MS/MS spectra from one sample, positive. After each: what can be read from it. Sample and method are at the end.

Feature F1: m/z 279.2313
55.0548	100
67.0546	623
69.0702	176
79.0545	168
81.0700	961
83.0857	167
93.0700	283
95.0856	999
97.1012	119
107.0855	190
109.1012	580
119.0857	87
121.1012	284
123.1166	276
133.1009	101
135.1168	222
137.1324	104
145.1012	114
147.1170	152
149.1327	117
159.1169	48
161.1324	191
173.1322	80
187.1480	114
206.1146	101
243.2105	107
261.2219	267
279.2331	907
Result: Fragments: 121.1012 C9H13+, 109.1012 C8H13+, 95.0856 C7H11+, 93.0700 C7H9+, 81.0700 C6H9+, 67.0546 C5H7+. Ion formula C18H31O2+; adduct and structure open. Likely class: Fatty Acyls. RT = 5.3 min

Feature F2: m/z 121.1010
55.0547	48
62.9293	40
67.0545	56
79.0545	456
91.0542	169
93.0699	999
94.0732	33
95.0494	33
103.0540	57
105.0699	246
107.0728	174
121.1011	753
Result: Peaks explained: 93.0699 C7H9+, 79.0545 C6H7+. Ion formula C9H13+; adduct and structure open. Possibly an in-source product of F1. RT = 5.3 min

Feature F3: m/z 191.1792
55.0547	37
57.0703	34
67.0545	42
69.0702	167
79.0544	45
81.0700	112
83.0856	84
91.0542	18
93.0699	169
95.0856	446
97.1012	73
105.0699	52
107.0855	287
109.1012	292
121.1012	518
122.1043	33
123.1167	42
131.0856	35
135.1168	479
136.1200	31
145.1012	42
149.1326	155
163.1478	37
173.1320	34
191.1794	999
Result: Main product ions: 135.1168 C10H15+, 121.1012 C9H13+. Ion formula C14H23+; adduct and structure open. RT = 5.4 min

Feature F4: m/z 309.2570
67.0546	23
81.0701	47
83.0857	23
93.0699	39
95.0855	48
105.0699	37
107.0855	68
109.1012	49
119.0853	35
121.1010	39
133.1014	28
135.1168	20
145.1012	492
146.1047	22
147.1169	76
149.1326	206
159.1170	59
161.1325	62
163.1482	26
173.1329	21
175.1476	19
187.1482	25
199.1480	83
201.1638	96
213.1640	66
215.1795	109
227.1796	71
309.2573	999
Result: Ion formula C23H33+; adduct and structure open. Possibly formed in the source. RT = 5.4 min

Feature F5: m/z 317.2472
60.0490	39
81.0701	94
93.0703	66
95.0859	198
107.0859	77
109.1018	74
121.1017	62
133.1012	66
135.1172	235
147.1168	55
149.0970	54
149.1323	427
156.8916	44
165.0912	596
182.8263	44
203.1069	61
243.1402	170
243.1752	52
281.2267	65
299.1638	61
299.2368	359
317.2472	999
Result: Ion C21H33O2+, likely [M+H]+ of C21H32O2; structure open. RT = 5.4 min.
Candidates for C21H32O2 [M+H]+, with the chance of each: CC1CC23CCC4C(C)(C)C(C(=O)O)=CCC4(C)C2CCC1C3, p=22%; C=C1CC23CCC4C(C)(C(=O)O)CCCC4(C)C2CCC1(C)C3, p=8%; pregnenolone, CC(=O)C1CCC2C3CC=C4CC(O)CCC4(C)C3CCC12C, p=5%; 3-Ethynyl-5alpha-androstane-3beta,17beta-diol, C#CC1(O)CCC2(C)C(CCC3C4CCC(O)C4(C)CCC32)C1, p=4%; something else, p=61%

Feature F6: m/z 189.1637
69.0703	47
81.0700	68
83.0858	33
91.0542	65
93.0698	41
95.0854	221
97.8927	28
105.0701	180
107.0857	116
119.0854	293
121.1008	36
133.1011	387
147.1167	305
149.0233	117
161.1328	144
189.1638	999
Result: Main product ions: 147.1167 C11H15+, 133.1011 C10H13+. Ion formula C14H21+; adduct and structure open. RT = 5.5 min

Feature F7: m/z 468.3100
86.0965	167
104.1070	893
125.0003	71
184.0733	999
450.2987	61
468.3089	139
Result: Peaks explained: 450.2987 C22H45NO6P+, 184.0733 C5H15NO4P+, 125.0003 C2H6O4P+, 104.1070 C5H14NO+, 86.0965 C5H12N+. Level 3: LPC 14:0 | C22H46NO7P | [M+H]+. RT = 5.6 min

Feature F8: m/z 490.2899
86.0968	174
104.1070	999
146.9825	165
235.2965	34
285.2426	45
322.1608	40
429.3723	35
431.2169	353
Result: The precursor loses C3H9N (trimethylamine) to 431.2169. Diagnostic: 104.1070 choline. LPC 14:0, C22H46NO7P, [M+Na]+ (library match). The spectrum gives chain length, not branching or attachment site. RT = 5.6 min

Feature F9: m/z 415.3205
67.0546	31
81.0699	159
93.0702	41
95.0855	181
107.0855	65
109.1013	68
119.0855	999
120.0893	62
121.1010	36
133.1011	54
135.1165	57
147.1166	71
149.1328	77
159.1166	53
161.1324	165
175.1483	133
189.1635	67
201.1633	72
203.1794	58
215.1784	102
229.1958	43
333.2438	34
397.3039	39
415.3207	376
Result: Assigned ions: 119.0855 C9H11+, 95.0855 C7H11+. Ion formula C27H43O3+; adduct and structure open. Likely class: Steroids and steroid derivatives. RT = 5.7 min

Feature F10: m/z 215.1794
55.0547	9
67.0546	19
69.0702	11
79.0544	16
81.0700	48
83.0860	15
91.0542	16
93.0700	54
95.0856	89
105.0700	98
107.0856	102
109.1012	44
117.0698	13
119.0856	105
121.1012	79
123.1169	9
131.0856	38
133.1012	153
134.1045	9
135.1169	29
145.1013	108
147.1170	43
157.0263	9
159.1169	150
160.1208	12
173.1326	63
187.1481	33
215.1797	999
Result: Fragments: 159.1169 C12H15+, 133.1012 C10H13+. Ion formula C16H23+; adduct and structure open. RT = 5.7 min

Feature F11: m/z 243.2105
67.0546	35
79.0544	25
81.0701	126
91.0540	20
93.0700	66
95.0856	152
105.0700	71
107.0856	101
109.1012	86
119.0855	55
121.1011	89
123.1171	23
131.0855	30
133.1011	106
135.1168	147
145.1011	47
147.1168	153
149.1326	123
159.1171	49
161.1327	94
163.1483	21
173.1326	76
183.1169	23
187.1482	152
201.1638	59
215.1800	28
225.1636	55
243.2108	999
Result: Peaks explained: 187.1482 C14H19+, 147.1168 C11H15+, 95.0856 C7H11+. Ion formula C18H27+; adduct and structure open. RT = 5.7 min

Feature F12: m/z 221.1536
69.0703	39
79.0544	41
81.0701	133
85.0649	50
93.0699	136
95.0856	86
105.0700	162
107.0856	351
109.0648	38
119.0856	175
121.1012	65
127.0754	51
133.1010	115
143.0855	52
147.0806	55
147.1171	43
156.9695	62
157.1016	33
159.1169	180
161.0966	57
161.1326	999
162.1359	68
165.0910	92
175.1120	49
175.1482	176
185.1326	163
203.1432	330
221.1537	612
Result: Assigned ions: 161.1326 C12H17+, 107.0856 C8H11+. Ion formula C14H21O2+; adduct and structure open. RT = 5.7 min

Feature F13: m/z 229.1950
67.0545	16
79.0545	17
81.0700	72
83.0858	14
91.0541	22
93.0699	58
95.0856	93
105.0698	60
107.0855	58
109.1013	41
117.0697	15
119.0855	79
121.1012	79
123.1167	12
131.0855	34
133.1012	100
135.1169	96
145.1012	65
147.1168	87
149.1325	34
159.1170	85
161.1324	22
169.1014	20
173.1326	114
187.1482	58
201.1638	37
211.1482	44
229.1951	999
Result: Fragment formulas: 173.1326 C13H17+, 135.1169 C10H15+, 133.1012 C10H13+, 95.0856 C7H11+. Ion formula C17H25+; adduct and structure open. RT = 5.7 min

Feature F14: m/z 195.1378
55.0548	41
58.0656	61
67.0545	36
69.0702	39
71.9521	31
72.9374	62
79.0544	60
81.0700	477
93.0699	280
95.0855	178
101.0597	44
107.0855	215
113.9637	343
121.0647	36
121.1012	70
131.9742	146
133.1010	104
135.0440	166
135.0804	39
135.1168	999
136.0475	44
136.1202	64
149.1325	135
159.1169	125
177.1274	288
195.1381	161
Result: Main product ions: 177.1274 C12H17O+, 135.1168 C10H15+, 81.0700 C6H9+. Ion C12H19O2+, likely [M+H]+ of C12H18O2; structure open. Likely class: Lactones. RT = 5.7 min

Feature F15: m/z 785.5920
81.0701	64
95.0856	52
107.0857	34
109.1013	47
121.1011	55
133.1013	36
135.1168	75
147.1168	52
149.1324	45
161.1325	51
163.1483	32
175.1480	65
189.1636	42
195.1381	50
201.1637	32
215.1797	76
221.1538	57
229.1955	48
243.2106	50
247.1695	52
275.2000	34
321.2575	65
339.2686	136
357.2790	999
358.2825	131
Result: Fragments: 357.2790 C24H37O2+, 339.2686 C24H35O+, 321.2575 C24H33+, 215.1797 C16H23+, 175.1480 C13H19+, 135.1168 C10H15+. Ion formula C48H81O8+; adduct and structure open. Likely class: Steroids and steroid derivatives. RT = 5.7 min.
Candidates for C24H40O4 [2M+H]+, with the chance of each: Deoxycholic acid, CC(CCC(=O)O)C1CCC2C3CCC4CC(O)CCC4(C)C3CC(O)C12C, p=30%; ChenoDeoxyCholic acid, CC(CCC(=O)O)C1CCC2C3C(O)CC4CC(O)CCC4(C)C3CCC12C, p=13%; Hyodeoxycholic acid, CC(CCC(=O)O)C1CCC2C3CC(O)C4CC(O)CCC4(C)C3CCC12C, p=5%; CC(CCC(=O)O)C1CCC2C3CCC4CC(O)CCC4(C)C3C(O)CC12C, p=4%; 1beta,3alpha-Dihydroxy-5beta-cholan-24-oic Acid, CC(CCC(=O)O)C1CCC2C3CCC4CC(O)CC(O)C4(C)C3CCC12C, p=3%; something else, p=45%

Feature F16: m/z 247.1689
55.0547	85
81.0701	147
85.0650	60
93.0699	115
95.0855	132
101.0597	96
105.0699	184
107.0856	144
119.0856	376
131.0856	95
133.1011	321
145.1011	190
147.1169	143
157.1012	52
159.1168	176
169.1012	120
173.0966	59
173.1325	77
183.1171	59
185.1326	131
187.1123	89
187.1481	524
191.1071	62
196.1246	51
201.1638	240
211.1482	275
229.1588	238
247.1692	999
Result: Fragment formulas: 211.1482 C16H19+, 187.1481 C14H19+, 133.1011 C10H13+, 119.0856 C9H11+. Ion formula C16H23O2+; adduct and structure open. Possibly formed in the source. RT = 5.8 min

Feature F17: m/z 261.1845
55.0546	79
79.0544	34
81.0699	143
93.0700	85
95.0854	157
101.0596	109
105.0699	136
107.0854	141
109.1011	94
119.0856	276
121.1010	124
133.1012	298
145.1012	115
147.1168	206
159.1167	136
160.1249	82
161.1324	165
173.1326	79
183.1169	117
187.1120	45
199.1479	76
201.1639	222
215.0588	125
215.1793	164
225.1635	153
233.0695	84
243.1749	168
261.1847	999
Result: Fragment formulas: 201.1639 C15H21+, 133.1012 C10H13+, 119.0856 C9H11+. Ion formula C17H25O2+; adduct and structure open. Possibly formed in the source. RT = 5.8 min

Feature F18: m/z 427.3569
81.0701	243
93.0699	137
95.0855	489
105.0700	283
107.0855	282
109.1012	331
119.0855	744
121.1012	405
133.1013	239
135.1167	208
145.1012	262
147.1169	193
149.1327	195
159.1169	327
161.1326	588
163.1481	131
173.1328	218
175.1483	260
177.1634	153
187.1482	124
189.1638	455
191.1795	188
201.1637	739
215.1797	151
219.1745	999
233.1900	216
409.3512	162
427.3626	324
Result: Ion formula C29H47O2+; adduct and structure open. Likely class: Prenol lipids. RT = 5.9 min

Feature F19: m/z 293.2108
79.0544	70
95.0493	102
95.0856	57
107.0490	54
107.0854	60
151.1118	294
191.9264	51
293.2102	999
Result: Ion formula C18H29O3+; adduct and structure open. RT = 6.0 min

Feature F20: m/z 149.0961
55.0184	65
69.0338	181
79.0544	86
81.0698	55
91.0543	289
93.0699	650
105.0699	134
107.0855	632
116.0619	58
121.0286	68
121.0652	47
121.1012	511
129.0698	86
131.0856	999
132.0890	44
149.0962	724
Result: Assigned ions: 131.0856 C10H11+, 121.1012 C9H13+, 107.0855 C8H11+, 93.0699 C7H9+. Ion formula C10H13O+; adduct and structure open. RT = 6.1 min

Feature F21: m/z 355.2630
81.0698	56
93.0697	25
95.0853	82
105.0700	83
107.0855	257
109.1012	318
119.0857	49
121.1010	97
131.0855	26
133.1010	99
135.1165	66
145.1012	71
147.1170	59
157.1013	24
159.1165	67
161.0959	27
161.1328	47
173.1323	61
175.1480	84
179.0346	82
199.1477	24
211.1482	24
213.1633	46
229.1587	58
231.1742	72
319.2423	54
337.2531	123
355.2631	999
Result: Fragment formulas: 337.2531 C24H33O+, 109.1012 C8H13+, 107.0855 C8H11+. Ion formula C24H35O2+; adduct and structure open. RT = 6.1 min

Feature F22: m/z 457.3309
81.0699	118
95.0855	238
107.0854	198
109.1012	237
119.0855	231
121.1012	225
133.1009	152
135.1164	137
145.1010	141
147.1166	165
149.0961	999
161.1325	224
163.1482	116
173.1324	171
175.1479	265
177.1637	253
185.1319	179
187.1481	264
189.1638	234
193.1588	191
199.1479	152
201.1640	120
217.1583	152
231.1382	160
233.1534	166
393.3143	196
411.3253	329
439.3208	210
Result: Assigned ions: 411.3253 C28H43O2+, 175.1479 C13H19+, 149.0961 C10H13O+. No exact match. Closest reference: Betulonic acid, C=C(C)C1CCC2(C(=O)O)CCC3(C)C(CCC4C5(C)CCC(=O)C(C)(C)C5CCC43C)C12 ([M+H]+ 455.3520), shifted by +1.9793 (+O -CH2). So [M+H]+ of C29H44O4. The formula is firmer than the structure. RT = 6.2 min

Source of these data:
Source: Rattus
Acquired on: Q Exactive
Preparation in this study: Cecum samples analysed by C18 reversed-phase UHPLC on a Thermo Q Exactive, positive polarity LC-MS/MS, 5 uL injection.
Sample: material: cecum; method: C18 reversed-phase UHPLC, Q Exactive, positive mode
Project: SEED - Rat Cecum
